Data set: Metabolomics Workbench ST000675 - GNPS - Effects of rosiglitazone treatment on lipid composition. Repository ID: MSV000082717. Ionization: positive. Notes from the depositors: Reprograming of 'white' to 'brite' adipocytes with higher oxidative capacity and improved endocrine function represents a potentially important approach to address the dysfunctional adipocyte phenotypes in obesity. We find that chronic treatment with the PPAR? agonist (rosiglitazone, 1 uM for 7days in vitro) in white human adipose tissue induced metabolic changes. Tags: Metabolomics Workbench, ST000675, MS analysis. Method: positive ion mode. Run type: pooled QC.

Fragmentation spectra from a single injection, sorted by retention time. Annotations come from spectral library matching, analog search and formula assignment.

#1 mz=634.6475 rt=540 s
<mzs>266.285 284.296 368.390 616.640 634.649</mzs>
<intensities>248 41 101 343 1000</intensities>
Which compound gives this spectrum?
Composition C42H84NO2+; not identified further. Estimated probability 1.00.
Chance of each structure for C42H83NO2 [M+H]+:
- N-[(E,2S,3R)-3-hydroxyoctadec-4-en-2-yl]tetracosanamide, CCCCCCCCCCCCCC=CC(O)C(C)NC(=O)CCCCCCCCCCCCCCCCCCCCCCC (0.30)
- not listed (0.70)
Assigned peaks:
- 266.285 C18H36N+
- 284.296 C18H38NO+
- 368.390 C24H50NO+
- 616.640 C42H82NO+
- 634.649 C42H84NO2+ (precursor)

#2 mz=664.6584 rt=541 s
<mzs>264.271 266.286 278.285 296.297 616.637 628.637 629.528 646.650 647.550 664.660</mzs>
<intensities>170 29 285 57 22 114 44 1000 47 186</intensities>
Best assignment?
Ion C43H86NO3+, likely [M+H]+ of C43H85NO3; structure open. Likely class: Sphingolipids. Estimated probability 0.99.
Assigned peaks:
- 264.271 C18H34N+
- 278.285 C19H36N+
- 296.297 C19H38NO+
- 628.637 C43H82NO+
- 646.650 C43H84NO2+
- 664.660 C43H86NO3+ (precursor)

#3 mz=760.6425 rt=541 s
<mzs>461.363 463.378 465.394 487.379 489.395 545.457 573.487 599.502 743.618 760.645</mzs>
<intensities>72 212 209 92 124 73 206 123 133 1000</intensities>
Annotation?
Lipid: TG 44:4 (C47H82O6, [M+NH4]+). Only the total of carbons and double bonds is known.
Assigned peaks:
- 461.363 C29H49O4+
- 463.378 C29H51O4+
- 465.394 C29H53O4+
- 487.379 C31H51O4+
- 489.395 C31H53O4+
- 545.457 C35H61O4+
- 573.487 C37H65O4+
- 599.502 C39H67O4+
- 743.618 C47H83O6+
- 760.645 C47H86NO6+ (precursor)

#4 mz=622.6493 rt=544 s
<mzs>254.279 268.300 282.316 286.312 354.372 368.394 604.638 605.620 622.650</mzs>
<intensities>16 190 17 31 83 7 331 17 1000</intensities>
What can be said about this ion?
Ion C41H84NO2+, likely [M+H]+ of C41H83NO2; structure open. Likely class: Fatty Acyls. Estimated probability 0.98.
Chance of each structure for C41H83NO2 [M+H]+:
- CCCCCCCCCCCCCCCCCCCCCCC(=O)NC(C)C(O)CCCCCCCCCCCCCCC (in silico) (0.19)
- not listed (0.81)
Assigned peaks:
- 268.300 C18H38N+
- 282.316 C19H40N+
- 286.312 C18H40NO+
- 354.372 C23H48NO+
- 604.638 C41H82NO+
- 622.650 C41H84NO2+ (precursor)

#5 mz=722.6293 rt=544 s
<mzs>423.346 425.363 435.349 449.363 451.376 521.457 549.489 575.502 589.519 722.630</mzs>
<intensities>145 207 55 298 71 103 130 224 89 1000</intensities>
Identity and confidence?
Lipid: TG 41:2 (C44H80O6, [M+NH4]+).
Assigned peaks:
- 423.346 C26H47O4+
- 425.363 C26H49O4+
- 435.349 C27H47O4+
- 449.363 C28H49O4+
- 451.376 C28H51O4+
- 521.457 C33H61O4+
- 549.489 C35H65O4+
- 575.502 C37H67O4+
- 589.519 C38H69O4+
- 722.630 C44H84NO6+ (precursor)

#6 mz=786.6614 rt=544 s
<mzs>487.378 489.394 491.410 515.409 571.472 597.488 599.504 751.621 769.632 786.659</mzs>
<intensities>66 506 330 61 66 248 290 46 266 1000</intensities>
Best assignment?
[M+NH4]+ of TG 46:5, C49H84O6 (rule-based lipid annotation).
Assigned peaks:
- 487.378 C31H51O4+
- 489.394 C31H53O4+
- 491.410 C31H55O4+
- 515.409 C33H55O4+
- 571.472 C37H63O4+
- 597.488 C39H65O4+
- 599.504 C39H67O4+
- 751.621 C49H83O5+
- 769.632 C49H85O6+
- 786.659 C49H88NO6+ (precursor)

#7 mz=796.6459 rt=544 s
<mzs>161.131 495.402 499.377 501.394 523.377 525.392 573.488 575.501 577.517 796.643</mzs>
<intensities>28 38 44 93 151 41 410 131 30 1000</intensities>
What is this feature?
Tentative composition C50H86NO6+.
Assigned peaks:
- 495.402 C30H55O5+
- 499.377 C32H51O4+
- 501.394 C32H53O4+
- 523.377 C34H51O4+
- 525.392 C34H53O4+
- 573.488 C37H65O4+
- 575.501 C37H67O4+
- 577.517 C37H69O4+
- 796.643 C50H86NO6+ (precursor)

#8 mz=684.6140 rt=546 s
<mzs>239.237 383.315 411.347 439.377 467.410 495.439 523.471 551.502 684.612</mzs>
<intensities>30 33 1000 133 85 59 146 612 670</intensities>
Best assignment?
triacylglycerol; TG 38:0; C41H78O6; [M+NH4]+. Sum composition; the individual chains are not resolved.
Assigned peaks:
- 411.347 C25H47O4+
- 439.377 C27H51O4+
- 467.410 C29H55O4+
- 495.439 C31H59O4+
- 523.471 C33H63O4+
- 551.502 C35H67O4+
- 684.612 C41H82NO6+ (precursor)

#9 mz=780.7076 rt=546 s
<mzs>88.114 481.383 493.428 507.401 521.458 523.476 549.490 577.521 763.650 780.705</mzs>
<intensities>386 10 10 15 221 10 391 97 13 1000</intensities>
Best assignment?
Composition C48H94NO6+; not identified further. Likely class: Glycerolipids. Estimated probability 0.97.
Assigned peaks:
- 521.458 C33H61O4+
- 549.490 C35H65O4+
- 577.521 C37H69O4+
- 780.705 C48H94NO6+ (precursor)

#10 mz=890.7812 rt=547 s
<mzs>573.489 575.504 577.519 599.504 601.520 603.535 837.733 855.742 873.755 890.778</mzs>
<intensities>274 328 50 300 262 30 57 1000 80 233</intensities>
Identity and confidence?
Ion C55H104NO7+, likely [M+NH4]+ of C55H100O7; structure open. Likely class: Glycerolipids. Estimated probability 0.97.
Assigned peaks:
- 573.489 C37H65O4+
- 575.504 C37H67O4+
- 577.519 C37H69O4+
- 601.520 C39H69O4+
- 837.733 C55H97O5+
- 855.742 C55H99O6+
- 873.755 C55H101O7+
- 890.778 C55H104NO7+ (precursor)

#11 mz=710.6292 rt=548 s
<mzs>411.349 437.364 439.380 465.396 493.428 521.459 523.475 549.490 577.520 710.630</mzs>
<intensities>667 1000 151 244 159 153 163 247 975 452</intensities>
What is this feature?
triacylglycerol; TG 40:1; C43H80O6; [M+NH4]+. Only the total of carbons and double bonds is known.
Assigned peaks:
- 411.349 C25H47O4+
- 437.364 C27H49O4+
- 439.380 C27H51O4+
- 465.396 C29H53O4+
- 493.428 C31H57O4+
- 521.459 C33H61O4+
- 523.475 C33H63O4+
- 549.490 C35H65O4+
- 577.520 C37H69O4+
- 710.630 C43H84NO6+ (precursor)

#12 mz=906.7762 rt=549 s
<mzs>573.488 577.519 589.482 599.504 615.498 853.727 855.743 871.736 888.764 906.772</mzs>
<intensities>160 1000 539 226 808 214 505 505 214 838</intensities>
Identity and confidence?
Composition C55H104NO8+; not identified further. Likely class: Glycerolipids. Estimated probability 1.00.
Assigned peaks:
- 573.488 C37H65O4+
- 577.519 C37H69O4+
- 589.482 C37H65O5+
- 853.727 C55H97O6+
- 871.736 C55H99O7+
- 888.764 C55H102NO7+
- 906.772 C55H104NO8+ (precursor)

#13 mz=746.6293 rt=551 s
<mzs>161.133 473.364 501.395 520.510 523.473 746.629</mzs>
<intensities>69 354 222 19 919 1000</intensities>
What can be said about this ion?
Ion C46H84NO6+, likely [M+NH4]+ of C46H80O6; structure open. Likely class: Glycerolipids. Estimated probability 0.94.
Chance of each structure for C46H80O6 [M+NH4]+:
- CCCCCCCCCCCCCCCC(=O)OCC(COC(=O)CCCCCCCCCCCCC)OC(=O)C(C)c1ccc(CC(C)C)cc1 (in silico) (0.15)
- CCCCCCCCCCCCCCCC(=O)OCC(COC(=O)C(C)c1ccc(CC(C)C)cc1)OC(=O)CCCCCCCCCCCCC (in silico) (0.04)
- not listed (0.81)
Assigned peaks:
- 161.133 C12H17+
- 473.364 C30H49O4+
- 501.395 C32H53O4+
- 523.473 C33H63O4+
- 746.629 C46H84NO6+ (precursor)

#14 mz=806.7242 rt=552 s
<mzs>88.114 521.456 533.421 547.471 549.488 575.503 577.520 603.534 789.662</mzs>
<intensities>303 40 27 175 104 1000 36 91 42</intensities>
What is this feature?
Ion C50H96NO6+, likely [M+NH4]+ of C50H92O6; structure open. Likely class: Glycerolipids. Estimated probability 0.96.
Assigned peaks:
- 521.456 C33H61O4+
- 547.471 C35H63O4+
- 549.488 C35H65O4+
- 575.503 C37H67O4+
- 603.534 C39H71O4+

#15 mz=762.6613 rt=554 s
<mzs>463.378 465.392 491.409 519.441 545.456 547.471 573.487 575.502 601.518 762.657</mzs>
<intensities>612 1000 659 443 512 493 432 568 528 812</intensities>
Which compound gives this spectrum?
triacylglycerol; TG 44:3; C47H84O6; [M+NH4]+.
Assigned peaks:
- 463.378 C29H51O4+
- 465.392 C29H53O4+
- 491.409 C31H55O4+
- 519.441 C33H59O4+
- 545.456 C35H61O4+
- 547.471 C35H63O4+
- 573.487 C37H65O4+
- 575.502 C37H67O4+
- 601.518 C39H69O4+
- 762.657 C47H88NO6+ (precursor)

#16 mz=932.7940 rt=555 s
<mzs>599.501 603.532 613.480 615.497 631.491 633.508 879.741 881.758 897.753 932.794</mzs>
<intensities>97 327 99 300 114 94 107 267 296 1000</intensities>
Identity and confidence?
Tentative composition C57H106NO8+.
Assigned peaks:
- 599.501 C39H67O4+
- 603.532 C39H71O4+
- 615.497 C39H67O5+
- 631.491 C39H67O6+
- 633.508 C39H69O6+
- 879.741 C57H99O6+
- 897.753 C57H101O7+
- 932.794 C57H106NO8+ (precursor)

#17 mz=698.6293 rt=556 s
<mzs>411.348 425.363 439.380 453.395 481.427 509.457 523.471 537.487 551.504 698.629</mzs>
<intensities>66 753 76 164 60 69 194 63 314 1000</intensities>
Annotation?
Lipid: TG 39:0 (C42H80O6, [M+NH4]+).
Assigned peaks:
- 411.348 C25H47O4+
- 425.363 C26H49O4+
- 439.380 C27H51O4+
- 453.395 C28H53O4+
- 481.427 C30H57O4+
- 509.457 C32H61O4+
- 523.471 C33H63O4+
- 537.487 C34H65O4+
- 551.504 C35H67O4+
- 698.629 C42H84NO6+ (precursor)

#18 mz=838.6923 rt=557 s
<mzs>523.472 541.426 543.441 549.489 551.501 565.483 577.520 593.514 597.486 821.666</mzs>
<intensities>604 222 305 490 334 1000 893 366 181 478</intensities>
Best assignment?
Lipid: TG 50:7 (C53H88O6, [M+NH4]+).
Assigned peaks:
- 523.472 C33H63O4+
- 541.426 C35H57O4+
- 543.441 C35H59O4+
- 549.489 C35H65O4+
- 551.501 C35H67O4+
- 565.483 C35H65O5+
- 577.520 C37H69O4+
- 593.514 C37H69O5+
- 597.486 C39H65O4+
- 821.666 C53H89O6+

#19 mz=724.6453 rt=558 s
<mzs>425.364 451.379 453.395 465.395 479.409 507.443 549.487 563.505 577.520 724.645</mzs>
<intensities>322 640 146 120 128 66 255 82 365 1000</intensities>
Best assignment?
Level 3: TG 41:1 | C44H82O6 | [M+NH4]+.
Assigned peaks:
- 425.364 C26H49O4+
- 451.379 C28H51O4+
- 453.395 C28H53O4+
- 465.395 C29H53O4+
- 479.409 C30H55O4+
- 507.443 C32H59O4+
- 549.487 C35H65O4+
- 563.505 C36H67O4+
- 577.520 C37H69O4+
- 724.645 C44H86NO6+ (precursor)

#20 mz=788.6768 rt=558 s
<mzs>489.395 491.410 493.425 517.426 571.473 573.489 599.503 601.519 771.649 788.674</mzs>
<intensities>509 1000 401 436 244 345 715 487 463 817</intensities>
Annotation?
[M+NH4]+ of TG 46:4, C49H86O6 (rule-based lipid annotation). Only the total of carbons and double bonds is known.
Assigned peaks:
- 489.395 C31H53O4+
- 491.410 C31H55O4+
- 493.425 C31H57O4+
- 517.426 C33H57O4+
- 571.473 C37H63O4+
- 573.489 C37H65O4+
- 599.503 C39H67O4+
- 601.519 C39H69O4+
- 771.649 C49H87O6+
- 788.674 C49H90NO6+ (precursor)

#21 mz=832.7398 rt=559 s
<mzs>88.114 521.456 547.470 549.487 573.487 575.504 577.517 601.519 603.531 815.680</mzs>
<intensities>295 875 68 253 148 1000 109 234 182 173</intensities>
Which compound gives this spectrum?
Composition C52H98NO6+; not identified further. Likely class: Glycerolipids. Estimated probability 0.97.
Assigned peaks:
- 521.456 C33H61O4+
- 547.470 C35H63O4+
- 549.487 C35H65O4+
- 573.487 C37H65O4+
- 575.504 C37H67O4+
- 577.517 C37H69O4+
- 601.519 C39H69O4+
- 603.531 C39H71O4+

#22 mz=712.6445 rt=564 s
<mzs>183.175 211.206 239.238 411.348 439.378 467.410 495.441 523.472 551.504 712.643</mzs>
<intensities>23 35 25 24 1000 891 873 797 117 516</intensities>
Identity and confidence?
Level 3: TG 40:0 | C43H82O6 | [M+NH4]+. Only the total of carbons and double bonds is known.
Assigned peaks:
- 439.378 C27H51O4+
- 467.410 C29H55O4+
- 495.441 C31H59O4+
- 523.472 C33H63O4+
- 551.504 C35H67O4+
- 712.643 C43H86NO6+ (precursor)

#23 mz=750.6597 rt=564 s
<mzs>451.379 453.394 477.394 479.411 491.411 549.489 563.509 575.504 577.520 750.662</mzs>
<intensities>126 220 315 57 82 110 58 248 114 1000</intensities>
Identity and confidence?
triacylglycerol; TG 43:2; C46H84O6; [M+NH4]+.
Assigned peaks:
- 451.379 C28H51O4+
- 453.394 C28H53O4+
- 477.394 C30H53O4+
- 479.411 C30H55O4+
- 491.411 C31H55O4+
- 549.489 C35H65O4+
- 563.509 C36H67O4+
- 575.504 C37H67O4+
- 577.520 C37H69O4+
- 750.662 C46H88NO6+ (precursor)

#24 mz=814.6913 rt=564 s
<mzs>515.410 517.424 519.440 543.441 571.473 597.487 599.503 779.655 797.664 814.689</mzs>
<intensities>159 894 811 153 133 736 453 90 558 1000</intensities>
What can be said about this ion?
Level 3: TG 48:5 | C51H88O6 | [M+NH4]+.
Assigned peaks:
- 515.410 C33H55O4+
- 517.424 C33H57O4+
- 519.440 C33H59O4+
- 543.441 C35H59O4+
- 571.473 C37H63O4+
- 597.487 C39H65O4+
- 599.503 C39H67O4+
- 779.655 C51H87O5+
- 797.664 C51H89O6+
- 814.689 C51H92NO6+ (precursor)

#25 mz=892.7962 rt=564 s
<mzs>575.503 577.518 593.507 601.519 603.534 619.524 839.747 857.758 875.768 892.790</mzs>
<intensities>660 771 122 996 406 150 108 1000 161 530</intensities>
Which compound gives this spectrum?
[M+NH4]+ of TG 52:2;O, C55H102O7; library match, given at the level the spectrum supports. Belongs to triacylglycerol.
Assigned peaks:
- 575.503 C37H67O4+
- 577.518 C37H69O4+
- 593.507 C36H67NO5+•
- 839.747 C55H99O5+
- 857.758 C55H101O6+
- 892.790 C55H106NO7+ (precursor)

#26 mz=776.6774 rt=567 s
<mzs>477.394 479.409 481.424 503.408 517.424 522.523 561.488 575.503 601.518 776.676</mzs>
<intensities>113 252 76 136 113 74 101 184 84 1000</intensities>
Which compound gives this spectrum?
Composition C48H90NO6+; not identified further. Likely class: Glycerolipids. Estimated probability 0.99.
Assigned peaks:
- 477.394 C30H53O4+
- 479.409 C30H55O4+
- 481.424 C30H57O4+
- 503.408 C32H55O4+
- 517.424 C33H57O4+
- 522.523 C34H68NO2+
- 561.488 C36H65O4+
- 575.503 C37H67O4+
- 601.518 C39H69O4+
- 776.676 C48H90NO6+ (precursor)

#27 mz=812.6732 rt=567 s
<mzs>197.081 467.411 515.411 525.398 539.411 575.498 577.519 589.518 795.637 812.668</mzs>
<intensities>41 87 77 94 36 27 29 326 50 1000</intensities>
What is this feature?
triacylglycerol; TG 48:6; C51H86O6; [M+NH4]+.
Assigned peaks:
- 197.081 C10H13O4+
- 467.411 C29H55O4+
- 515.411 C33H55O4+
- 525.398 C34H53O4+
- 539.411 C35H55O4+
- 577.519 C37H69O4+
- 589.518 C38H69O4+

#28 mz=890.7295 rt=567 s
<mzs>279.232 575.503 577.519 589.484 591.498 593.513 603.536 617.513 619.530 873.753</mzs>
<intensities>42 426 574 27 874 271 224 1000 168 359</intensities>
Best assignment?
Tentative composition C57H96NO6+.
Assigned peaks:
- 279.232 C18H31O2+
- 575.503 C37H67O4+
- 577.519 C37H69O4+
- 591.498 C37H67O5+
- 593.513 C37H69O5+
- 603.536 C39H71O4+
- 617.513 C39H69O5+
- 619.530 C39H71O5+

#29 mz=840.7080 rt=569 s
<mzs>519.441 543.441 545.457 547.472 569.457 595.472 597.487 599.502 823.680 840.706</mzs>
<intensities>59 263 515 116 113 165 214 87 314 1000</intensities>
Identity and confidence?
Level 3: TG 50:6 | C53H90O6 | [M+NH4]+. Sum composition; the individual chains are not resolved.
Assigned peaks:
- 519.441 C33H59O4+
- 543.441 C35H59O4+
- 545.457 C35H61O4+
- 547.472 C35H63O4+
- 569.457 C37H61O4+
- 595.472 C39H63O4+
- 597.487 C39H65O4+
- 599.502 C39H67O4+
- 823.680 C53H91O6+
- 840.706 C53H94NO6+ (precursor)

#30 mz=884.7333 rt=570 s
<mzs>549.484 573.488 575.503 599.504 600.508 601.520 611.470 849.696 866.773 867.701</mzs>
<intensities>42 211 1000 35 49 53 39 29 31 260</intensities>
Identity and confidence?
Composition C55H98NO7+; not identified further. Likely class: Glycerolipids. Estimated probability 0.99.
Assigned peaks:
- 573.488 C37H65O4+
- 575.503 C37H67O4+
- 601.520 C39H69O4+

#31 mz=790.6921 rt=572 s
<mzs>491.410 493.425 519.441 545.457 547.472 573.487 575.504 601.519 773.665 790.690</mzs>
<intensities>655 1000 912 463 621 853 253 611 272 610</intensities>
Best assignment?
Level 3: TG 46:3 | C49H88O6 | [M+NH4]+. Sum composition; the individual chains are not resolved.
Assigned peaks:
- 491.410 C31H55O4+
- 493.425 C31H57O4+
- 519.441 C33H59O4+
- 545.457 C35H61O4+
- 547.472 C35H63O4+
- 573.487 C37H65O4+
- 575.504 C37H67O4+
- 601.519 C39H69O4+
- 773.665 C49H89O6+
- 790.690 C49H92NO6+ (precursor)

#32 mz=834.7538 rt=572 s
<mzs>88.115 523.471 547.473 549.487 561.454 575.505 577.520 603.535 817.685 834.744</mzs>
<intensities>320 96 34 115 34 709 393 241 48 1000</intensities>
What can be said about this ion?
Level 3: TG 49:2 | C52H96O6 | [M+NH4]+.
Assigned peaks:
- 523.471 C33H63O4+
- 547.473 C35H63O4+
- 549.487 C35H65O4+
- 575.505 C37H67O4+
- 577.520 C37H69O4+
- 603.535 C39H71O4+

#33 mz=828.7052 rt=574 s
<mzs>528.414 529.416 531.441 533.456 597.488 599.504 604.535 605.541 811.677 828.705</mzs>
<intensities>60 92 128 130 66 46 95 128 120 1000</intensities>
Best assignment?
Composition C52H94NO6+; not identified further. Likely class: Glycerolipids. Estimated probability 0.99.
Assigned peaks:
- 529.416 C33H55NO4+•
- 531.441 C34H59O4+
- 533.456 C34H61O4+
- 597.488 C39H65O4+
- 599.504 C39H67O4+
- 604.535 C38H70NO4+
- 605.541 C38H71NO4+•
- 811.677 C52H91O6+
- 828.705 C52H94NO6+ (precursor)

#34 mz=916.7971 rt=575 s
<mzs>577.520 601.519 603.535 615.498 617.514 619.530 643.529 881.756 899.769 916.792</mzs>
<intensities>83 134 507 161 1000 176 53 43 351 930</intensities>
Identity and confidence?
Ion C57H106NO7+, likely [M+NH4]+ of C57H102O7; structure open. Likely class: Glycerolipids. Estimated probability 0.99.
Assigned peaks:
- 577.520 C37H69O4+
- 601.519 C39H69O4+
- 603.535 C39H71O4+
- 615.498 C39H67O5+
- 617.514 C39H69O5+
- 619.530 C39H71O5+
- 643.529 C41H71O5+
- 881.756 C57H101O6+
- 899.769 C57H103O7+
- 916.792 C57H106NO7+ (precursor)

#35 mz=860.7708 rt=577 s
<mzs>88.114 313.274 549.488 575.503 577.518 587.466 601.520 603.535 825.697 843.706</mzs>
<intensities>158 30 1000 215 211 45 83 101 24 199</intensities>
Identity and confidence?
Composition C54H102NO6+; not identified further. Likely class: Glycerolipids. Estimated probability 0.95.
Assigned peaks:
- 549.488 C35H65O4+
- 575.503 C37H67O4+
- 577.518 C37H69O4+
- 601.520 C39H69O4+
- 603.535 C39H71O4+

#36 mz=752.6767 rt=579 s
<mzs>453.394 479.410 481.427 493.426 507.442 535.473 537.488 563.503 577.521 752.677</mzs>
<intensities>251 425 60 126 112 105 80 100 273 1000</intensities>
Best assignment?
triacylglycerol; TG 43:1; C46H86O6; [M+NH4]+.
Assigned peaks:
- 453.394 C28H53O4+
- 479.410 C30H55O4+
- 481.427 C30H57O4+
- 493.426 C31H57O4+
- 507.442 C32H59O4+
- 535.473 C34H63O4+
- 537.488 C34H65O4+
- 563.503 C36H67O4+
- 577.521 C37H69O4+
- 752.677 C46H90NO6+ (precursor)

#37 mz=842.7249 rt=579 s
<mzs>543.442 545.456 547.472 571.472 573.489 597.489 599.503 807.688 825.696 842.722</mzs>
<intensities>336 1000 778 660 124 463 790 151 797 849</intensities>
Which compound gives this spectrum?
triacylglycerol; TG 50:5; C53H92O6; [M+NH4]+. Sum composition; the individual chains are not resolved.
Assigned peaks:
- 543.442 C35H59O4+
- 545.456 C35H61O4+
- 547.472 C35H63O4+
- 571.472 C37H63O4+
- 573.489 C37H65O4+
- 597.489 C39H65O4+
- 599.503 C39H67O4+
- 807.688 C53H91O5+
- 825.696 C53H93O6+
- 842.722 C53H96NO6+ (precursor)

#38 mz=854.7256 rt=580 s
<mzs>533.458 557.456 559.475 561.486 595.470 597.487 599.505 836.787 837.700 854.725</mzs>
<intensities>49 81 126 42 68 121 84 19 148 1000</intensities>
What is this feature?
triacylglycerol; TG 51:6; C54H92O6; [M+NH4]+.
Assigned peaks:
- 533.458 C34H61O4+
- 557.456 C36H61O4+
- 559.475 C36H63O4+
- 561.486 C36H65O4+
- 595.470 C39H63O4+
- 597.487 C39H65O4+
- 599.505 C39H67O4+
- 837.700 C54H93O6+
- 854.725 C54H96NO6+ (precursor)
